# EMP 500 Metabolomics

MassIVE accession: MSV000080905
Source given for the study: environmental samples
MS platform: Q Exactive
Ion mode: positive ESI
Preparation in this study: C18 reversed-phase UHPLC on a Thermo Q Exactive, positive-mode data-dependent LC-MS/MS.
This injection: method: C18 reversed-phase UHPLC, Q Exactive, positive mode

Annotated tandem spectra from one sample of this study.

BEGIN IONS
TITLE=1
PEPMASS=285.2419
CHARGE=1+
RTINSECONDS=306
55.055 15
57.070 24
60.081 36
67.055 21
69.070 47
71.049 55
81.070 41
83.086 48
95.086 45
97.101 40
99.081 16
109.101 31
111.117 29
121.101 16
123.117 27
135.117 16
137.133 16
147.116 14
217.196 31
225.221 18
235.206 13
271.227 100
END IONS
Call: Ion C17H33O3+, likely [M+H]+ of C17H32O3; structure open.
Structure candidates for C17H32O3 [M+H]+, most likely first: methyl 12-oxohexadecanoate, CCCCC(=O)CCCCCCCCCCC(=O)OC 0.10; methyl 11-oxohexadecanoate, CCCCCC(=O)CCCCCCCCCC(=O)OC 0.03; other 0.87
Peak assignments: 55.055: C4H7+; 57.070: C4H9+; 67.055: C5H7+; 69.070: C5H9+; 71.049: C4H7O+; 81.070: C6H9+; 83.086: C6H11+; 95.086: C7H11+; 97.101: C7H13+; 99.081: C6H11O+; 109.101: C8H13+; 111.117: C8H15+; 121.101: C9H13+; 123.117: C9H15+; 135.117: C10H15+; 137.133: C10H17+; 147.116: C11H15+; 217.196: C16H25+ loss of CH8O3; 225.221: C15H29O+ loss of C2H4O2; 235.206: C16H27O+ loss of CH6O2; 271.227: C16H31O3+ loss of CH2

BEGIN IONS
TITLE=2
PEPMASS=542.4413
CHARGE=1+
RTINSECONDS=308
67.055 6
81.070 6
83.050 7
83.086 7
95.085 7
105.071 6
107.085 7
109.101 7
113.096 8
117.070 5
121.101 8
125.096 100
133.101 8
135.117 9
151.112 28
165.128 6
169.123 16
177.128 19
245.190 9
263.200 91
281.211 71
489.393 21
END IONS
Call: Ion formula probably C31H60NO6+.
Peak assignments: 67.055: C5H7+; 81.070: C6H9+; 83.050: C5H7O+; 83.086: C6H11+; 95.085: C7H11+; 105.071: C8H9+; 107.085: C8H11+; 109.101: C8H13+; 113.096: C7H13O+; 117.070: C9H9+; 121.101: C9H13+; 125.096: C8H13O+; 133.101: C10H13+; 135.117: C10H15+; 151.112: C10H15O+; 165.128: C11H17O+; 169.123: C10H17O2+; 177.128: C12H17O+; 245.190: C17H25O+; 263.200: C17H27O2+; 281.211: C17H29O3+; 489.393: C31H53O4+ loss of 2 H2O + NH3

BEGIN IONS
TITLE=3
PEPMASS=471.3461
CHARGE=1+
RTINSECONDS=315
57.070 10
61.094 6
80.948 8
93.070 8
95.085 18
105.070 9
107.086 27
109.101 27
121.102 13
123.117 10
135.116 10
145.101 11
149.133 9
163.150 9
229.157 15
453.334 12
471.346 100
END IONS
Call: Composition C30H47O4+; not identified further. Likely class: Prenol lipids.
Structure candidates for C30H46O4 [M+H]+, most likely first: enoxolone, CC1(C(=O)O)CCC2(C)CCC3(C)C(=CC(=O)C4C5(C)CCC(O)C(C)(C)C5CCC43C)C2C1 0.41; other 0.59
Peak assignments: 57.070: C4H9+; 93.070: C7H9+; 95.085: C7H11+; 105.070: C8H9+; 107.086: C8H11+; 109.101: C8H13+; 121.102: C9H13+; 123.117: C9H15+; 135.116: C10H15+; 145.101: C11H13+; 149.133: C11H17+; 471.346: precursor

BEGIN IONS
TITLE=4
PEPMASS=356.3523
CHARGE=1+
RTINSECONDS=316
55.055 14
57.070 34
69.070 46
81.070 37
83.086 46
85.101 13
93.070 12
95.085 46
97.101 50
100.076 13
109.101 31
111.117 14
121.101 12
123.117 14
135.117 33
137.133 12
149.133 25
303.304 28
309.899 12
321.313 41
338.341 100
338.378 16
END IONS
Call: Composition C22H46NO2+; not identified further. Likely class: Fatty Acyls.
Peak assignments: 55.055: C4H7+; 57.070: C4H9+; 69.070: C5H9+; 81.070: C6H9+; 83.086: C6H11+; 85.101: C6H13+; 93.070: C7H9+; 95.085: C7H11+; 97.101: C7H13+; 100.076: C5H10NO+; 109.101: C8H13+; 111.117: C8H15+; 121.101: C9H13+; 123.117: C9H15+; 135.117: C10H15+; 137.133: C10H17+; 149.133: C11H17+; 303.304: C22H39+ loss of 2 H2O + NH3; 338.341: C22H44NO+ loss of H2O

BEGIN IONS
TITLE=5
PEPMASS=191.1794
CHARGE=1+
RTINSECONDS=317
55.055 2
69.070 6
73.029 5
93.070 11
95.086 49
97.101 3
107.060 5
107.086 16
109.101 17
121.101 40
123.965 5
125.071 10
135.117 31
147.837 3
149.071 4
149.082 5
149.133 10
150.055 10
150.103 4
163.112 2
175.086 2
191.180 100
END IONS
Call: Composition C14H23+; not identified further.
Peak assignments: 55.055: C4H7+; 69.070: C5H9+; 93.070: C7H9+ loss of C7H14; 95.086: C7H11+ loss of C7H12; 97.101: C7H13+ loss of C7H10; 107.086: C8H11+ loss of C6H12; 109.101: C8H13+ loss of C6H10; 121.101: C9H13+ loss of C5H10; 135.117: C10H15+ loss of C4H8; 149.133: C11H17+ loss of C3H6; 191.180: precursor

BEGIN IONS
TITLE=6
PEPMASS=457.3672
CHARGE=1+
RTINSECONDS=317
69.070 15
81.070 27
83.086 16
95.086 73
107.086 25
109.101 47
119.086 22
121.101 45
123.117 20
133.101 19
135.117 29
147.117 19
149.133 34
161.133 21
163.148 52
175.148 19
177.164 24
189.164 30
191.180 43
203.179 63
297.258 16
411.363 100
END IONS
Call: Ion C30H49O3+, likely [M+H]+ of C30H48O3; structure open. Likely class: Prenol lipids.
Structure candidates for C30H48O3 [M+H]+, most likely first: Oleanolic acid, CC1(C)CCC2(C(=O)O)CCC3(C)C(=CCC4C5(C)CCC(O)C(C)(C)C5CCC43C)C2C1 0.30; Ursolic acid, CC1CCC2(C(=O)O)CCC3(C)C(=CCC4C5(C)CCC(O)C(C)(C)C5CCC43C)C2C1C 0.15; CC(C)=C1CCC2(C(=O)O)CCC3(C)C(CCC4C5(C)CCC(O)C(C)(C)C5CCC43C)C12 0.08; 28-oxoallobetulin, CC1(C)CCC23CCC4(C)C(CCC5C6(C)CCC(O)C(C)(C)C6CCC54C)C2C1OC3=O 0.04; Maprounic acid, CC1(C)CCC2(C(=O)O)CC=C3C(C)(CCC4C3(C)CCC3C(C)(C)C(O)CCC43C)C2C1 0.03; other 0.40
Peak assignments: 69.070: C5H9+; 81.070: C6H9+; 83.086: C6H11+; 95.086: C7H11+; 107.086: C8H11+; 109.101: C8H13+; 119.086: C9H11+; 121.101: C9H13+; 123.117: C9H15+; 133.101: C10H13+; 135.117: C10H15+; 147.117: C11H15+; 149.133: C11H17+; 161.133: C12H17+; 163.148: C12H19+; 175.148: C13H19+; 177.164: C13H21+; 189.164: C14H21+; 191.180: C14H23+; 203.179: C15H23+; 297.258: C22H33+; 411.363: C29H47O+ loss of CH2O2

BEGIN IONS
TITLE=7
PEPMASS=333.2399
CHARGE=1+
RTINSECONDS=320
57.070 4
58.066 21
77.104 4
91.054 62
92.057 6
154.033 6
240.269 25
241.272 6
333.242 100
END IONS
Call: Composition C19H34NaO3+; not identified further. This ion alone may not settle the call.
Peak assignments: 57.070: C4H9+; 91.054: C7H7+; 333.242: precursor

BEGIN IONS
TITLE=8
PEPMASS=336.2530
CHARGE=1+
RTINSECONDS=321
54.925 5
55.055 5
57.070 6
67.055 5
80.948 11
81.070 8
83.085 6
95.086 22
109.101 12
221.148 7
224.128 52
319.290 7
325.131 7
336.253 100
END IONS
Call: Composition C20H34NO3+; not identified further.
Peak assignments: 55.055: C4H7+; 57.070: C4H9+; 67.055: C5H7+; 81.070: C6H9+; 83.085: C6H11+; 95.086: C7H11+; 109.101: C8H13+; 224.128: C12H18NO3+; 336.253: precursor
